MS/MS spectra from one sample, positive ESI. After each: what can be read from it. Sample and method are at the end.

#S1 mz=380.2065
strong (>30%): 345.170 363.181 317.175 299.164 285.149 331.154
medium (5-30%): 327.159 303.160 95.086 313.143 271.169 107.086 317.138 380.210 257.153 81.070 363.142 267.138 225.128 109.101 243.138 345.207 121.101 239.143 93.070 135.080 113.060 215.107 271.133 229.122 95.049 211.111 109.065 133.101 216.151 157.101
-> Likely formula C20H26O6 ([M+NH4]+, ion C20H30NO6+). (p = 0.95). Eluted at 7.8 min.
Fragment ions: 81.070 = C6H9+ | 93.070 = C7H9+ | 95.049 = C6H7O+ | 95.086 = C7H11+ | 107.086 = C8H11+ | 109.065 = C7H9O+ | 109.101 = C8H13+ | 113.060 = C6H9O2+ | 121.101 = C9H13+ | 133.101 = C10H13+ | 135.080 = C9H11O+ | 157.101 = C12H13+ | 215.107 = C14H15O2+ | 216.151 = C15H20O+• | 229.122 = C15H17O2+ | 239.143 = C17H19O+ | 243.138 = C16H19O2+ | 257.153 = C17H21O2+ | 267.138 = C18H19O2+ | 271.133 = C17H19O3+ | 271.169 = C18H23O2+ | 285.149 = C18H21O3+ loss of C2H9NO3 | 299.164 = C19H23O3+ loss of CH7NO3 | 303.160 = C18H23O4+ loss of C2H7NO2 | 313.143 = C19H21O4+ loss of CH9NO2 | 317.138 = C18H21O5+ loss of C2H9NO | 317.175 = C19H25O4+ loss of CH5NO2 | 327.159 = C20H23O4+ loss of 2 H2O + NH3 | 331.154 = C19H23O5+ loss of CH7NO | 345.170 = C20H25O5+ loss of H2O + NH3 | 363.181 = C20H27O6+ loss of NH3 | 380.210 = C20H30NO6+ (precursor)

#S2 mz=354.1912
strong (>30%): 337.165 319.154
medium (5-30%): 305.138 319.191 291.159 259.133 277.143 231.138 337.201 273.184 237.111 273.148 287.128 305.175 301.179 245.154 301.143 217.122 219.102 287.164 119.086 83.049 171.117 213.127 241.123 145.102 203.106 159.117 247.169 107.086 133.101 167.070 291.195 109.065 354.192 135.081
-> Likely formula C18H24O6 ([M+NH4]+, ion C18H28NO6+). (p = 0.98). Eluted at 8.0 min.
Fragment ions: 83.049 = C5H7O+ | 107.086 = C8H11+ | 109.065 = C7H9O+ | 119.086 = C9H11+ | 133.101 = C10H13+ | 135.081 = C9H11O+ | 145.102 = C11H13+ | 159.117 = C12H15+ | 167.070 = C9H11O3+ | 171.117 = C13H15+ | 203.106 = C13H15O2+ | 213.127 = C15H17O+ | 217.122 = C14H17O2+ | 219.102 = C13H15O3+ | 231.138 = C15H19O2+ | 237.111 = C13H17O4+ | 241.123 = C16H17O2+ | 245.154 = C16H21O2+ | 247.169 = C16H23O2+ | 259.133 = C16H19O3+ loss of C2H9NO3 | 273.148 = C17H21O3+ loss of CH7NO3 | 277.143 = C16H21O4+ loss of C2H7NO2 | 287.128 = C17H19O4+ loss of CH9NO2 | 291.159 = C17H23O4+ loss of CH5NO2 | 305.138 = C17H21O5+ loss of CH7NO | 319.154 = C18H23O5+ loss of H2O + NH3 | 337.165 = C18H25O6+ loss of NH3 | 354.192 = C18H28NO6+ (precursor)

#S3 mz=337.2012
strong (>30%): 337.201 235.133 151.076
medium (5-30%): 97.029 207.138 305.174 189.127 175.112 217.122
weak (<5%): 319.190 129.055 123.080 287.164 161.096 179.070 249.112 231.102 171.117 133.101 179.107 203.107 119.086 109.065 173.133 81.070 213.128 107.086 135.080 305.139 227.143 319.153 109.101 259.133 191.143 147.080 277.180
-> Likely formula C19H28O5 ([M+H]+, ion C19H29O5+). (p = 0.84). Eluted at 7.9 min.
Fragment ions: 97.029 = C5H5O2+ | 123.080 = C8H11O+ | 129.055 = C6H9O3+ | 151.076 = C9H11O2+ | 161.096 = C11H13O+ | 175.112 = C12H15O+ | 189.127 = C13H17O+ | 207.138 = C13H19O2+ | 217.122 = C14H17O2+ | 235.133 = C14H19O3+ | 287.164 = C18H23O3+ loss of CH6O2 | 305.174 = C18H25O4+ loss of CH4O | 319.190 = C19H27O4+ loss of H2O | 337.201 = C19H29O5+ (precursor)

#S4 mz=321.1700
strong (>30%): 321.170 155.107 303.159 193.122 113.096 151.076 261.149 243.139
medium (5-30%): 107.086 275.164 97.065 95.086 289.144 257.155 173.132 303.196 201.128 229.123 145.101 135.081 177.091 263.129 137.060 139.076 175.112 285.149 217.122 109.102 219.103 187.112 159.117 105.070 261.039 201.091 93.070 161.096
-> The ion is C18H25O5+. (p = 1.00). Eluted at 7.9 min.
Fragment ions: 93.070 = C7H9+ | 95.086 = C7H11+ | 97.065 = C6H9O+ | 105.070 = C8H9+ | 107.086 = C8H11+ | 109.102 = C8H13+ | 113.096 = C7H13O+ | 135.081 = C9H11O+ | 137.060 = C8H9O2+ | 139.076 = C8H11O2+ | 145.101 = C11H13+ | 151.076 = C9H11O2+ | 155.107 = C9H15O2+ | 159.117 = C12H15+ | 161.096 = C11H13O+ | 173.132 = C13H17+ | 175.112 = C12H15O+ | 177.091 = C11H13O2+ | 187.112 = C13H15O+ | 193.122 = C12H17O2+ | 201.091 = C13H13O2+ | 201.128 = C14H17O+ | 217.122 = C14H17O2+ | 219.103 = C13H15O3+ | 229.123 = C15H17O2+ loss of C3H8O3 | 243.139 = C16H19O2+ loss of C2H6O3 | 257.155 = C17H21O2+ loss of CH2O2 + H2O | 261.149 = C16H21O3+ loss of C2H4O2 | 263.129 = C15H19O4+ loss of C3H6O | 275.164 = C17H23O3+ loss of CH2O2 | 285.149 = C18H21O3+ loss of 2 H2O | 289.144 = C17H21O4+ loss of CH4O | 303.159 = C18H23O4+ loss of H2O | 321.170 = C18H25O5+ (precursor)

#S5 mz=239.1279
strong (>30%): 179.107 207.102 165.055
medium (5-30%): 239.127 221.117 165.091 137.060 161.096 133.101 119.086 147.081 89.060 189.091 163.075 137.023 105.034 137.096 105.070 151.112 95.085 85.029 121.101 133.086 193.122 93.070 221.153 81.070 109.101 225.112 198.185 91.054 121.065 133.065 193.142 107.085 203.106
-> Likely formula C13H18O4 ([M+H]+, ion C13H19O4+). (p = 0.91). Eluted at 7.9 min.
Fragment ions: 81.070 = C6H9+ | 85.029 = C4H5O2+ | 89.060 = C4H9O2+ | 91.054 = C7H7+ | 93.070 = C7H9+ | 95.085 = C7H11+ | 105.034 = C7H5O+ | 105.070 = C8H9+ | 107.085 = C8H11+ | 109.101 = C8H13+ | 119.086 = C9H11+ | 121.065 = C8H9O+ | 121.101 = C9H13+ | 133.065 = C9H9O+ | 133.086 = C6H13O3+ | 133.101 = C10H13+ | 137.023 = C7H5O3+ | 137.060 = C8H9O2+ | 137.096 = C9H13O+ | 147.081 = C10H11O+ loss of C3H8O3 | 151.112 = C10H15O+ loss of C3H4O3 | 161.096 = C11H13O+ loss of C2H6O3 | 163.075 = C10H11O2+ loss of C3H8O2 | 165.055 = C9H9O3+ loss of C4H10O | 165.091 = C10H13O2+ loss of C3H6O2 | 179.107 = C11H15O2+ loss of C2H4O2 | 189.091 = C12H13O2+ loss of CH6O2 | 193.122 = C12H17O2+ loss of CH2O2 | 203.106 = C13H15O2+ loss of 2 H2O | 207.102 = C12H15O3+ loss of CH4O | 221.117 = C13H17O3+ loss of H2O | 225.112 = C12H17O4+ loss of CH2 | 239.127 = C13H19O4+ (precursor)

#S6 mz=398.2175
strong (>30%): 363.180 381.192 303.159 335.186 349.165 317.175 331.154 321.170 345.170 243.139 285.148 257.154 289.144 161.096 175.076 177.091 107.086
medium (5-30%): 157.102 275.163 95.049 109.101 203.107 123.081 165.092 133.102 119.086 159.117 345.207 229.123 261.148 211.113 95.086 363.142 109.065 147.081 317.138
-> Likely formula C20H28O7 ([M+NH4]+, ion C20H32NO7+). (p = 0.97). Eluted at 8.0 min.
Fragment ions: 95.049 = C6H7O+ | 95.086 = C7H11+ | 107.086 = C8H11+ | 109.065 = C7H9O+ | 109.101 = C8H13+ | 119.086 = C9H11+ | 123.081 = C8H11O+ | 133.102 = C10H13+ | 147.081 = C10H11O+ | 157.102 = C12H13+ | 159.117 = C12H15+ | 161.096 = C11H13O+ | 165.092 = C10H13O2+ | 175.076 = C11H11O2+ | 177.091 = C11H13O2+ | 203.107 = C13H15O2+ | 211.113 = C15H15O+ | 257.154 = C17H21O2+ | 261.148 = C16H21O3+ | 285.148 = C18H21O3+ | 289.144 = C17H21O4+ | 303.159 = C18H23O4+ loss of C2H9NO3 | 317.138 = C18H21O5+ loss of C2H11NO2 | 317.175 = C19H25O4+ loss of CH7NO3 | 321.170 = C18H25O5+ loss of C2H7NO2 | 331.154 = C19H23O5+ loss of CH9NO2 | 335.186 = C19H27O5+ loss of CH5NO2 | 345.170 = C20H25O5+ loss of 2 H2O + NH3 | 349.165 = C19H25O6+ loss of CH7NO | 363.180 = C20H27O6+ loss of H2O + NH3 | 381.192 = C20H29O7+ loss of NH3

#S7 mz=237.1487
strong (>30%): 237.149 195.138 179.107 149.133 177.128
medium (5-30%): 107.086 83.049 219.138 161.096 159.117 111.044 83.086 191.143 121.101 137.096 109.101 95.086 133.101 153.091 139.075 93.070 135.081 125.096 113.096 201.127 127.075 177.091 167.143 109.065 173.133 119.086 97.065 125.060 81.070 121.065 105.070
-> The ion is C14H21O3+. (p = 1.00). Eluted at 8.2 min.
Fragment ions: 81.070 = C6H9+ | 83.049 = C5H7O+ | 83.086 = C6H11+ | 93.070 = C7H9+ | 95.086 = C7H11+ | 97.065 = C6H9O+ | 105.070 = C8H9+ | 107.086 = C8H11+ | 109.065 = C7H9O+ | 109.101 = C8H13+ | 111.044 = C6H7O2+ | 113.096 = C7H13O+ | 119.086 = C9H11+ | 121.065 = C8H9O+ | 121.101 = C9H13+ | 125.060 = C7H9O2+ | 125.096 = C8H13O+ | 127.075 = C7H11O2+ | 133.101 = C10H13+ | 135.081 = C9H11O+ | 137.096 = C9H13O+ | 139.075 = C8H11O2+ loss of C6H10O | 149.133 = C11H17+ loss of C3H4O3 | 153.091 = C9H13O2+ loss of C5H8O | 159.117 = C12H15+ loss of C2H6O3 | 161.096 = C11H13O+ loss of C3H8O2 | 167.143 = C11H19O+ loss of C3H2O2 | 173.133 = C13H17+ loss of CH2O2 + H2O | 177.091 = C11H13O2+ loss of C3H8O | 177.128 = C12H17O+ loss of C2H4O2 | 179.107 = C11H15O2+ loss of C3H6O | 191.143 = C13H19O+ loss of CH2O2 | 195.138 = C12H19O2+ loss of C2H2O | 201.127 = C14H17O+ loss of 2 H2O | 219.138 = C14H19O2+ loss of H2O | 237.149 = C14H21O3+ (precursor)

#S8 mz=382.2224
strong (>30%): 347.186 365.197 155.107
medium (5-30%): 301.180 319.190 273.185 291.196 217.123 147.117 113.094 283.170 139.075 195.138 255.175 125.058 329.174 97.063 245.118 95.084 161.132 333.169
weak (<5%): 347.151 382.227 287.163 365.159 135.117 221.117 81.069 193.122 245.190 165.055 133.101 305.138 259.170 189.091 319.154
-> Likely formula C20H28O6 ([M+NH4]+, ion C20H32NO6+). (p = 0.98). Eluted at 7.9 min.
Fragment ions: 139.075 = C8H11O2+ | 147.117 = C11H15+ | 155.107 = C9H15O2+ | 161.132 = C12H17+ | 195.138 = C12H19O2+ | 217.123 = C14H17O2+ | 255.175 = C18H23O+ | 273.185 = C18H25O2+ | 283.170 = C19H23O2+ loss of CH9NO4 | 291.196 = C18H27O3+ loss of C2H5NO3 | 301.180 = C19H25O3+ loss of CH7NO3 | 319.190 = C19H27O4+ loss of CH5NO2 | 329.174 = C20H25O4+ loss of 2 H2O + NH3 | 333.169 = C19H25O5+ loss of CH7NO | 347.186 = C20H27O5+ loss of H2O + NH3 | 365.197 = C20H29O6+ loss of NH3 | 382.227 = C20H32NO6+ (precursor)

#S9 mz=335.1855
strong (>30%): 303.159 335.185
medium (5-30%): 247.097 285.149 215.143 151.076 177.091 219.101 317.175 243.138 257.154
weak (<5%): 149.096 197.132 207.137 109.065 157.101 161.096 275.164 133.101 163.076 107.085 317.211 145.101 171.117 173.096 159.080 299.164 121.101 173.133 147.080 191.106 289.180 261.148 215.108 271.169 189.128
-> The ion is C19H27O5+. (p = 1.00). Eluted at 8.2 min.
Fragment ions: 109.065 = C7H9O+ | 133.101 = C10H13+ | 149.096 = C10H13O+ | 151.076 = C9H11O2+ | 157.101 = C12H13+ | 161.096 = C11H13O+ | 163.076 = C10H11O2+ | 177.091 = C11H13O2+ | 197.132 = C15H17+ | 207.137 = C13H19O2+ | 215.143 = C15H19O+ | 219.101 = C13H15O3+ | 243.138 = C16H19O2+ loss of C3H8O3 | 247.097 = C14H15O4+ loss of C5H12O | 257.154 = C17H21O2+ loss of C2H6O3 | 275.164 = C17H23O3+ loss of C2H4O2 | 285.149 = C18H21O3+ loss of CH6O2 | 303.159 = C18H23O4+ loss of CH4O | 317.175 = C19H25O4+ loss of H2O | 335.185 = C19H27O5+ (precursor)

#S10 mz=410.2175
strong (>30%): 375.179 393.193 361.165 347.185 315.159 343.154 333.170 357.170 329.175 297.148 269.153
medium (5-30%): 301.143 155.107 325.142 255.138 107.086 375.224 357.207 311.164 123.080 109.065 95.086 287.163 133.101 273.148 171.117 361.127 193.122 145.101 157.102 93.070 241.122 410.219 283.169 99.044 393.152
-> Likely formula C21H28O7 ([M+NH4]+, ion C21H32NO7+). (p = 0.93). Eluted at 7.9 min.
Fragment ions: 93.070 = C7H9+ | 95.086 = C7H11+ | 99.044 = C5H7O2+ | 107.086 = C8H11+ | 109.065 = C7H9O+ | 123.080 = C8H11O+ | 133.101 = C10H13+ | 145.101 = C11H13+ | 155.107 = C9H15O2+ | 157.102 = C12H13+ | 171.117 = C13H15+ | 193.122 = C12H17O2+ | 269.153 = C18H21O2+ | 273.148 = C17H21O3+ | 283.169 = C19H23O2+ | 287.163 = C18H23O3+ | 297.148 = C19H21O3+ | 301.143 = C18H21O4+ | 311.164 = C20H23O3+ loss of CH9NO4 | 315.159 = C19H23O4+ loss of C2H9NO3 | 329.175 = C20H25O4+ loss of CH7NO3 | 333.170 = C19H25O5+ loss of C2H7NO2 | 343.154 = C20H23O5+ loss of CH9NO2 | 347.185 = C20H27O5+ loss of CH5NO2 | 357.170 = C21H25O5+ loss of 2 H2O + NH3 | 361.165 = C20H25O6+ loss of CH7NO | 375.179 = C21H27O6+ loss of H2O + NH3 | 410.219 = C21H32NO7+ (precursor)

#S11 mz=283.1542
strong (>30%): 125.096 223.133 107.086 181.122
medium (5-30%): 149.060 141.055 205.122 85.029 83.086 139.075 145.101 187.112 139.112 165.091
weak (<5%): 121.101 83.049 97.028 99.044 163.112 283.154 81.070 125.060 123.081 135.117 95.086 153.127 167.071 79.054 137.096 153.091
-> The ion is C15H23O5+. (p = 1.00). Eluted at 7.9 min.
Fragment ions: 83.086 = C6H11+ | 85.029 = C4H5O2+ | 107.086 = C8H11+ | 125.096 = C8H13O+ | 139.075 = C8H11O2+ | 139.112 = C9H15O+ | 141.055 = C7H9O3+ | 145.101 = C11H13+ | 149.060 = C9H9O2+ | 165.091 = C10H13O2+ | 181.122 = C11H17O2+ | 187.112 = C13H15O+ loss of C2H8O4 | 205.122 = C13H17O2+ loss of C2H6O3 | 223.133 = C13H19O3+ loss of C2H4O2 | 283.154 = C15H23O5+ (precursor)

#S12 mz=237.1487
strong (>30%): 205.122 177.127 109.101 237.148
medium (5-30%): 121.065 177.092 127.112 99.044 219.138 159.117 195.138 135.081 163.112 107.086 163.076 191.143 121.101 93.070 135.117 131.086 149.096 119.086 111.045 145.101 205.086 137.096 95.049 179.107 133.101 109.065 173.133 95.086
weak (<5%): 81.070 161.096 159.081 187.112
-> Likely formula C14H20O3 ([M+H]+, ion C14H21O3+). (p = 0.90). Eluted at 8.1 min.
Fragment ions: 81.070 = C6H9+ | 93.070 = C7H9+ | 95.049 = C6H7O+ | 95.086 = C7H11+ | 99.044 = C5H7O2+ | 107.086 = C8H11+ | 109.065 = C7H9O+ | 109.101 = C8H13+ | 111.045 = C6H7O2+ | 119.086 = C9H11+ | 121.065 = C8H9O+ | 121.101 = C9H13+ | 127.112 = C8H15O+ | 131.086 = C10H11+ | 133.101 = C10H13+ | 135.081 = C9H11O+ | 135.117 = C10H15+ | 137.096 = C9H13O+ | 145.101 = C11H13+ loss of C3H8O3 | 149.096 = C10H13O+ loss of C4H8O2 | 159.117 = C12H15+ loss of C2H6O3 | 161.096 = C11H13O+ loss of C3H8O2 | 163.076 = C10H11O2+ loss of C4H10O | 163.112 = C11H15O+ loss of C3H6O2 | 173.133 = C13H17+ loss of CH2O2 + H2O | 177.092 = C11H13O2+ loss of C3H8O | 177.127 = C12H17O+ loss of C2H4O2 | 179.107 = C11H15O2+ loss of C3H6O | 191.143 = C13H19O+ loss of CH2O2 | 195.138 = C12H19O2+ loss of C2H2O | 205.122 = C13H17O2+ loss of CH4O | 219.138 = C14H19O2+ loss of H2O | 237.148 = C14H21O3+ (precursor)

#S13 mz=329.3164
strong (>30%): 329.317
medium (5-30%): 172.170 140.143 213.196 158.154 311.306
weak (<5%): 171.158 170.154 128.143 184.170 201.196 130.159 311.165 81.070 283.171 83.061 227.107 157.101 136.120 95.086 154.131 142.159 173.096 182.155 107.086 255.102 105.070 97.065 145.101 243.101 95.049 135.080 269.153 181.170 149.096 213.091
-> Likely formula C19H40N2O2 ([M+H]+, ion C19H41N2O2+). Likely class: Carboxylic acids and derivatives. (p = 0.94). Eluted at 7.9 min.
Fragment ions: 81.070 = C6H9+ | 83.061 = C4H7N2+ | 95.049 = C6H7O+ | 95.086 = C7H11+ | 97.065 = C6H9O+ | 105.070 = C8H9+ | 107.086 = C8H11+ | 128.143 = C8H18N+ | 130.159 = C8H20N+ | 135.080 = C9H11O+ | 140.143 = C9H18N+ | 142.159 = C9H20N+ | 145.101 = C11H13+ | 149.096 = C10H13O+ | 158.154 = C9H20NO+ | 170.154 = C10H20NO+ | 172.170 = C10H22NO+ | 184.170 = C11H22NO+ | 201.196 = C11H25N2O+ | 213.196 = C12H25N2O+ | 311.306 = C19H39N2O+ loss of H2O | 329.317 = C19H41N2O2+ (precursor)
Candidates for C19H40N2O2 [M+H]+, with the chance of each: CCCCCCCCNC(=O)CCNCCC(O)CCCCC (in silico), p=0.11 | none of these, p=0.89

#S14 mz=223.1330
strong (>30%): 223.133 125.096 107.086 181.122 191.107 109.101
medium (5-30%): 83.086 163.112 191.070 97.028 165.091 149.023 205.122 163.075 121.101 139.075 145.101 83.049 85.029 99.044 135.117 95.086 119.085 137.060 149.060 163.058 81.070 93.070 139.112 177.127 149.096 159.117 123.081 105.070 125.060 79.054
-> The ion is C13H19O3+. (p = 1.00) Possibly an in-source product of S11. Eluted at 7.9 min.
Fragment ions: 79.054 = C6H7+ | 81.070 = C6H9+ | 83.049 = C5H7O+ | 83.086 = C6H11+ | 85.029 = C4H5O2+ | 93.070 = C7H9+ | 95.086 = C7H11+ | 97.028 = C5H5O2+ | 99.044 = C5H7O2+ | 105.070 = C8H9+ | 107.086 = C8H11+ | 109.101 = C8H13+ | 119.085 = C9H11+ | 121.101 = C9H13+ | 123.081 = C8H11O+ | 125.060 = C7H9O2+ loss of C6H10O | 125.096 = C8H13O+ loss of C5H6O2 | 135.117 = C10H15+ loss of C3H4O3 | 137.060 = C8H9O2+ loss of C5H10O | 139.075 = C8H11O2+ loss of C5H8O | 139.112 = C9H15O+ loss of C4H4O2 | 145.101 = C11H13+ loss of C2H6O3 | 149.060 = C9H9O2+ loss of C4H10O | 149.096 = C10H13O+ loss of C3H6O2 | 159.117 = C12H15+ loss of CH2O2 + H2O | 163.075 = C10H11O2+ loss of C3H8O | 163.112 = C11H15O+ loss of C2H4O2 | 165.091 = C10H13O2+ loss of C3H6O | 177.127 = C12H17O+ loss of CH2O2 | 181.122 = C11H17O2+ loss of C2H2O | 191.107 = C12H15O2+ loss of CH4O | 205.122 = C13H17O2+ loss of H2O | 223.133 = C13H19O3+ (precursor)

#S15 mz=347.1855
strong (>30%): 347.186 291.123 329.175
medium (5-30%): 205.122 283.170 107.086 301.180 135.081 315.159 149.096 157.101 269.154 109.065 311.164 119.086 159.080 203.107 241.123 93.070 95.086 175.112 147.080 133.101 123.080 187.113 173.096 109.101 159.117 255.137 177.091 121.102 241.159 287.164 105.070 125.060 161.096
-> The ion is C20H27O5+. (p = 1.00). Eluted at 8.0 min.
Fragment ions: 93.070 = C7H9+ | 95.086 = C7H11+ | 105.070 = C8H9+ | 107.086 = C8H11+ | 109.065 = C7H9O+ | 109.101 = C8H13+ | 119.086 = C9H11+ | 121.102 = C9H13+ | 123.080 = C8H11O+ | 125.060 = C7H9O2+ | 133.101 = C10H13+ | 135.081 = C9H11O+ | 147.080 = C10H11O+ | 149.096 = C10H13O+ | 157.101 = C12H13+ | 159.080 = C11H11O+ | 159.117 = C12H15+ | 161.096 = C11H13O+ | 173.096 = C12H13O+ | 175.112 = C12H15O+ | 177.091 = C11H13O2+ | 187.113 = C13H15O+ | 203.107 = C13H15O2+ | 205.122 = C13H17O2+ | 241.123 = C16H17O2+ | 241.159 = C17H21O+ | 255.137 = C17H19O2+ loss of C3H8O3 | 269.154 = C18H21O2+ loss of C2H6O3 | 283.170 = C19H23O2+ loss of CH2O2 + H2O | 287.164 = C18H23O3+ loss of C2H4O2 | 291.123 = C16H19O5+ loss of C4H8 | 301.180 = C19H25O3+ loss of CH2O2 | 311.164 = C20H23O3+ loss of 2 H2O | 315.159 = C19H23O4+ loss of CH4O | 329.175 = C20H25O4+ loss of H2O | 347.186 = C20H27O5+ (precursor)

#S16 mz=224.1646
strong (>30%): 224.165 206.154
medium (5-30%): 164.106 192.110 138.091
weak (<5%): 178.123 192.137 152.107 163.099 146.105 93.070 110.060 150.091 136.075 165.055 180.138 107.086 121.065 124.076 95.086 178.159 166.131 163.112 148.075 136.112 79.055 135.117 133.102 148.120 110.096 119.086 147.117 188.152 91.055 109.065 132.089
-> The ion is C13H22NO2+. (p = 1.00). Eluted at 8.1 min.
Fragment ions: 138.091 = C8H12NO+ loss of C5H10O | 152.107 = C9H14NO+ loss of C4H8O | 164.106 = C10H14NO+ loss of C3H8O | 178.123 = C11H16NO+ loss of C2H6O | 206.154 = C13H20NO+ loss of H2O | 224.165 = C13H22NO2+ (precursor)

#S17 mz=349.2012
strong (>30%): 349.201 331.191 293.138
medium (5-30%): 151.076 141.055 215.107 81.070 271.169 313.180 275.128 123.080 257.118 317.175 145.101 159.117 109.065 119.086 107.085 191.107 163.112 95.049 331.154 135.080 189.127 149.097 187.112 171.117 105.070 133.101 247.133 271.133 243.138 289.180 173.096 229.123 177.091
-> The ion is C20H29O5+. (p = 1.00). Eluted at 7.9 min.
Fragment ions: 81.070 = C6H9+ | 95.049 = C6H7O+ | 105.070 = C8H9+ | 107.085 = C8H11+ | 109.065 = C7H9O+ | 119.086 = C9H11+ | 123.080 = C8H11O+ | 133.101 = C10H13+ | 135.080 = C9H11O+ | 141.055 = C7H9O3+ | 145.101 = C11H13+ | 149.097 = C10H13O+ | 151.076 = C9H11O2+ | 159.117 = C12H15+ | 163.112 = C11H15O+ | 171.117 = C13H15+ | 173.096 = C12H13O+ | 177.091 = C11H13O2+ | 187.112 = C13H15O+ | 189.127 = C13H17O+ | 191.107 = C12H15O2+ | 215.107 = C14H15O2+ | 229.123 = C15H17O2+ | 243.138 = C16H19O2+ | 247.133 = C15H19O3+ | 271.133 = C17H19O3+ loss of C3H10O2 | 271.169 = C18H23O2+ loss of C2H6O3 | 275.128 = C16H19O4+ loss of C4H10O | 289.180 = C18H25O3+ loss of C2H4O2 | 293.138 = C16H21O5+ loss of C4H8 | 313.180 = C20H25O3+ loss of 2 H2O | 317.175 = C19H25O4+ loss of CH4O | 331.191 = C20H27O4+ loss of H2O | 349.201 = C20H29O5+ (precursor)

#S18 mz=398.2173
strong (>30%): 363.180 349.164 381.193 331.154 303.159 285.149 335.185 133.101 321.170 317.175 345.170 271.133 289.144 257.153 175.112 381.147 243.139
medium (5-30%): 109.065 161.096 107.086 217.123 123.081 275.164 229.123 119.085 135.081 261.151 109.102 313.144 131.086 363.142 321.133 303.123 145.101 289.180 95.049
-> The ion is C20H32NO7+. (p = 1.00). Eluted at 7.9 min.
Fragment ions: 95.049 = C6H7O+ | 107.086 = C8H11+ | 109.065 = C7H9O+ | 109.102 = C8H13+ | 119.085 = C9H11+ | 123.081 = C8H11O+ | 131.086 = C10H11+ | 133.101 = C10H13+ | 135.081 = C9H11O+ | 145.101 = C11H13+ | 161.096 = C11H13O+ | 175.112 = C12H15O+ | 217.123 = C14H17O2+ | 257.153 = C17H21O2+ | 261.151 = C19H19N+• | 271.133 = C17H19O3+ | 275.164 = C17H23O3+ | 285.149 = C18H21O3+ | 289.144 = C17H21O4+ | 289.180 = C18H25O3+ | 303.123 = C17H19O5+ loss of C3H13NO2 | 303.159 = C18H23O4+ loss of C2H9NO3 | 313.144 = C19H21O4+ loss of CH11NO3 | 317.175 = C19H25O4+ loss of CH7NO3 | 321.133 = C17H21O6+ loss of C3H11NO | 321.170 = C18H25O5+ loss of C2H7NO2 | 331.154 = C19H23O5+ loss of CH9NO2 | 335.185 = C19H27O5+ loss of CH5NO2 | 345.170 = C20H25O5+ loss of 2 H2O + NH3 | 349.164 = C19H25O6+ loss of CH7NO | 363.180 = C20H27O6+ loss of H2O + NH3

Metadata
Source given for the study: Ocean Environmental Samples
Acquired on: Q Exactive
Method: Q Exactive LC-MS
Dataset: 220420 PlumesBlooms EnvMetabOrbi
